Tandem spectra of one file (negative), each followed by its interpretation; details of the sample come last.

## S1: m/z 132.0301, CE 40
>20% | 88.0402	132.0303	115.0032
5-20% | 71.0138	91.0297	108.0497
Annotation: Ion formula C4H6NO4-; adduct and structure open. Likely class: Carboxylic acids and derivatives. RT = 17.3 min.
Annotated peaks: 71.0138: C3H3O2- (CH3NO2 lost); 88.0402: C3H6NO2- (CO2 lost); 115.0032: C4H3O4- (NH3 lost); 132.0303: C4H6NO4- precursor

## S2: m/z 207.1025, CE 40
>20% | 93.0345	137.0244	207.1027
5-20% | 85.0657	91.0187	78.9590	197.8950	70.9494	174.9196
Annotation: Ion C12H15O3-, likely [M-H]- of C12H16O3; structure open. Likely class: Benzene and substituted derivatives. RT = 17.3 min.
Annotated peaks: 85.0657: C5H9O- (C7H6O2 lost); 93.0345: C6H5O- (C6H10O2 lost); 137.0244: C7H5O3- (C5H10 lost); 207.1027: C12H15O3- precursor
Chance of each structure for C12H16O3 [M-H]-: Isoamyl salicylate, CC(C)CCOC(=O)c1ccccc1O: 0.36; Amyl salicylate, CCCCCOC(=O)c1ccccc1O: 0.21; 2-methylbutyl 2-hydroxybenzoate, CCC(C)COC(=O)c1ccccc1O: 0.04; none of these: 0.39

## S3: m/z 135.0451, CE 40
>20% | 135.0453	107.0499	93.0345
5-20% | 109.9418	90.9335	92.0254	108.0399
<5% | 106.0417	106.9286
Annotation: Ion C8H7O2-, likely [M-H]- of C8H8O2; structure open. Likely class: Benzene and substituted derivatives. RT = 17.3 min.
Annotated peaks: 93.0345: C6H5O- (C2H2O lost); 107.0499: C7H7O- (CO lost); 135.0453: C8H7O2- precursor
Chance of each structure for C8H8O2 [M-H]-: Phenylacetic acid, O=C(O)Cc1ccccc1: 0.13; 2-Hydroxyacetophenone, O=C(CO)c1ccccc1: 0.13; 2'-Hydroxyacetophenone, CC(=O)c1ccccc1O: 0.06; 3-Hydroxyacetophenone, CC(=O)c1cccc(O)c1: 0.04; Methyl benzoate, COC(=O)c1ccccc1: 0.03; none of these: 0.61

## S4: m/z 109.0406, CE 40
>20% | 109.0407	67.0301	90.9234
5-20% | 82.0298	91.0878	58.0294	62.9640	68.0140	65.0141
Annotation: Ion C5H5N2O-, likely [M-H]- of C5H6N2O; structure open. RT = 17.3 min.
Annotated peaks: 65.0141: C3HN2- (C2H4O lost); 67.0301: C3H3N2- (C2H2O lost); 68.0140: C3H2NO- (C2H3N lost); 82.0298: C4H4NO- (HCN lost); 109.0407: C5H5N2O- precursor
Chance of each structure for C5H6N2O [M-H]-: 1-Acetylimidazole, CC(=O)n1ccnc1: 0.30; 1-acetylaziridine-2-carbonitrile, CC(=O)N1CC1C#N: 0.10; N-[(Z)-2-cyanoethenyl]acetamide, CC(=O)NC=CC#N: 0.07; N-(1-cyanoethenyl)acetamide, C=C(C#N)NC(C)=O: 0.04; none of these: 0.49

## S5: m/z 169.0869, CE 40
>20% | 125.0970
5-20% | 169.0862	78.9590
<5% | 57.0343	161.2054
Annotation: Ion C9H13O3-, likely [M-H]- of C9H14O3; structure open. RT = 17.3 min.
Annotated peaks: 125.0970: C8H13O- (CO2 lost); 169.0862: C9H13O3- precursor

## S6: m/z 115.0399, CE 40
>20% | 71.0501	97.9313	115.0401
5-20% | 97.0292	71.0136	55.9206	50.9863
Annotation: Ion C5H7O3-, likely [M-H]- of C5H8O3; structure open. RT = 17.3 min.
Annotated peaks: 71.0136: C3H3O2- (C2H4O lost); 71.0501: C4H7O- (CO2 lost); 97.0292: C5H5O2- (H2O lost); 115.0401: C5H7O3- precursor
Chance of each structure for C5H8O3 [M-H]-: 5-oxopentanoate, O=CCCCC(=O)O: 0.26; 6-hydroxyoxan-2-one, O=C1CCCC(O)O1: 0.03; none of these: 0.71

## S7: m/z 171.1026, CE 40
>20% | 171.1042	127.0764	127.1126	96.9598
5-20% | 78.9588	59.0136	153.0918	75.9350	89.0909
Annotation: Ion formula C9H15O3-; adduct and structure open. RT = 17.4 min.
Annotated peaks: 59.0136: C2H3O2- (C7H12O lost); 127.0764: C7H11O2- (C2H4O lost); 127.1126: C8H15O- (CO2 lost); 153.0918: C9H13O2- (H2O lost); 171.1042: C9H15O3- precursor

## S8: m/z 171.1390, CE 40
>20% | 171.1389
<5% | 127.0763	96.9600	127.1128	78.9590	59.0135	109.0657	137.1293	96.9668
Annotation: Ion C10H19O2-, likely [M-H]- of C10H20O2; structure open. RT = 17.4 min.
Annotated peaks: 59.0135: C2H3O2- (C8H16 lost); 109.0657: C7H9O- (C3H10O lost); 127.0763: C7H11O2- (C3H8 lost); 127.1128: C8H15O- (C2H4O lost); 171.1389: C10H19O2- precursor

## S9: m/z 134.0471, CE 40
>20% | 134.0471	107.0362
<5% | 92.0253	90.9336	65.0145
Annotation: Ion formula C5H4N5-; adduct and structure open. RT = 17.4 min.
Annotated peaks: 92.0253: C4H2N3- (CH2N2 lost); 107.0362: C4H3N4- (HCN lost); 134.0471: C5H4N5- precursor

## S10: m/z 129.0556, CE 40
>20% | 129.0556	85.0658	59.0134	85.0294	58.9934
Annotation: Ion formula C6H9O3-; adduct and structure open. RT = 17.4 min.
Annotated peaks: 59.0134: C2H3O2- (C4H6O lost); 85.0294: C4H5O2- (C2H4O lost); 85.0658: C5H9O- (CO2 lost); 129.0556: C6H9O3- precursor

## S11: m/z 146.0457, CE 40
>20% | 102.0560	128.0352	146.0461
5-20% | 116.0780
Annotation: Ion formula C5H8NO4-; adduct and structure open. RT = 17.5 min.
Annotated peaks: 102.0560: C4H8NO2- (CO2 lost); 128.0352: C5H6NO3- (H2O lost); 146.0461: C5H8NO4- precursor

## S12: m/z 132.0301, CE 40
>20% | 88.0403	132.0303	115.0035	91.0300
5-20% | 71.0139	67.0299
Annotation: Ion formula C4H6NO4-; adduct and structure open. Likely class: Carboxylic acids and derivatives. RT = 17.5 min.
Annotated peaks: 71.0139: C3H3O2- (CH3NO2 lost); 88.0403: C3H6NO2- (CO2 lost); 115.0035: C4H3O4- (NH3 lost); 132.0303: C4H6NO4- precursor

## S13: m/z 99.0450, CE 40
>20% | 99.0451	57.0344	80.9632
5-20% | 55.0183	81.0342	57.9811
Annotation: Ion C5H7O2-, likely [M-H]- of C5H8O2; structure open. RT = 17.5 min.
Annotated peaks: 55.0183: C3H3O- (C2H4O lost); 57.0344: C3H5O- (C2H2O lost); 81.0342: C5H5O- (H2O lost); 99.0451: C5H7O2- precursor
Chance of each structure for C5H8O2 [M-H]-: penta-1,4-diene-2,4-diol, C=C(O)CC(=C)O: 0.30; none of these: 0.70

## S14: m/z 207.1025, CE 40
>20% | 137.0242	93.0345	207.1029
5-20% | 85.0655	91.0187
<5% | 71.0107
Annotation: Ion C12H15O3-, likely [M-H]- of C12H16O3; structure open. Likely class: Benzene and substituted derivatives. RT = 17.5 min.
Annotated peaks: 85.0655: C5H9O- (C7H6O2 lost); 93.0345: C6H5O- (C6H10O2 lost); 137.0242: C7H5O3- (C5H10 lost); 207.1029: C12H15O3- precursor
Chance of each structure for C12H16O3 [M-H]-: Isoamyl salicylate, CC(C)CCOC(=O)c1ccccc1O: 0.36; Amyl salicylate, CCCCCOC(=O)c1ccccc1O: 0.21; 2-methylbutyl 2-hydroxybenzoate, CCC(C)COC(=O)c1ccccc1O: 0.04; none of these: 0.39

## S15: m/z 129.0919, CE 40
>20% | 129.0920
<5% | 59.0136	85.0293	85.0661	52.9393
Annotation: Ion C7H13O2-, likely [M-H]- of C7H14O2; structure open. Likely class: Fatty Acyls. RT = 17.5 min.
Annotated peaks: 59.0136: C2H3O2- (C5H10 lost); 85.0293: C4H5O2- (C3H8 lost); 85.0661: C5H9O- (C2H4O lost); 129.0920: C7H13O2- precursor
Chance of each structure for C7H14O2 [M-H]-: 3,4-dimethyl valeric acid, CC(C)C(C)CC(=O)O: 0.12; CCCC(C)CC(=O)O: 0.03; none of these: 0.85

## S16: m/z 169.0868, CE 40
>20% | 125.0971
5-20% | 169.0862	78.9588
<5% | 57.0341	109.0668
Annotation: Ion C9H13O3-, likely [M-H]- of C9H14O3; structure open. RT = 17.5 min.
Annotated peaks: 57.0341: C3H5O- (C6H8O2 lost); 125.0971: C8H13O- (CO2 lost); 169.0862: C9H13O3- precursor
Chance of each structure for C9H14O3 [M-H]-: 1,2,2-trimethyl-4-oxocyclopentane-1-carboxylic acid, CC1(C)CC(=O)CC1(C)C(=O)O: 0.06; CC(=O)C1CC(C(=O)O)C1(C)C: 0.06; 2,2-dimethyl-4-oxocyclohexane-1-carboxylic acid, CC1(C)CC(=O)CCC1C(=O)O: 0.03; none of these: 0.85

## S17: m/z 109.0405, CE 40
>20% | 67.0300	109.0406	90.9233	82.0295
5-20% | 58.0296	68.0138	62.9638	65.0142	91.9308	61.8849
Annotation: Ion C5H5N2O-, likely [M-H]- of C5H6N2O; structure open. RT = 17.5 min.
Annotated peaks: 65.0142: C3HN2- (C2H4O lost); 67.0300: C3H3N2- (C2H2O lost); 68.0138: C3H2NO- (C2H3N lost); 82.0295: C4H4NO- (HCN lost); 109.0406: C5H5N2O- precursor
Chance of each structure for C5H6N2O [M-H]-: 1-Acetylimidazole, CC(=O)n1ccnc1: 0.30; 1-acetylaziridine-2-carbonitrile, CC(=O)N1CC1C#N: 0.10; N-[(Z)-2-cyanoethenyl]acetamide, CC(=O)NC=CC#N: 0.07; N-(1-cyanoethenyl)acetamide, C=C(C#N)NC(C)=O: 0.04; none of these: 0.49

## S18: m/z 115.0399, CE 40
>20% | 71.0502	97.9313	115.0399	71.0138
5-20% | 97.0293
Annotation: Ion C5H7O3-, likely [M-H]- of C5H8O3; structure open. RT = 17.5 min.
Annotated peaks: 71.0138: C3H3O2- (C2H4O lost); 71.0502: C4H7O- (CO2 lost); 97.0293: C5H5O2- (H2O lost); 115.0399: C5H7O3- precursor
Chance of each structure for C5H8O3 [M-H]-: 5-oxopentanoate, O=CCCCC(=O)O: 0.15; 4-hydroxypent-2-enoic acid, CC(O)C=CC(=O)O: 0.07; 3-hydroxypent-3-enoic acid, CC=C(O)CC(=O)O: 0.07; none of these: 0.71

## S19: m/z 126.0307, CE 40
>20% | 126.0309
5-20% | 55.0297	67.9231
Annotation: Ion C4H4N3O2-, likely [M-H]- of C4H5N3O2; structure open. RT = 17.5 min.
Annotated peaks: 55.0297: C2H3N2- (C2HNO2 lost); 126.0309: C4H4N3O2- precursor
Chance of each structure for C4H5N3O2 [M-H]-: 5-Aminouracil, Nc1c[nH]c(=O)[nH]c1=O: 0.11; 6-Azathymine, Cc1n[nH]c(=O)[nH]c1=O: 0.06; none of these: 0.83

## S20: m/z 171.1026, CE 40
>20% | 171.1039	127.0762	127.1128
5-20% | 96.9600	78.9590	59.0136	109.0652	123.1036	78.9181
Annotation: Ion formula C9H15O3-; adduct and structure open. RT = 17.5 min.
Annotated peaks: 59.0136: C2H3O2- (C7H12O lost); 109.0652: C7H9O- (C2H6O2 lost); 127.0762: C7H11O2- (C2H4O lost); 127.1128: C8H15O- (CO2 lost); 171.1039: C9H15O3- precursor

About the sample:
Mass spectrometer: Thermo Q Exactive HF-X Orbitrap
Method: data-dependent MS/MS, negative mode
Run type: pooled QC
Sample: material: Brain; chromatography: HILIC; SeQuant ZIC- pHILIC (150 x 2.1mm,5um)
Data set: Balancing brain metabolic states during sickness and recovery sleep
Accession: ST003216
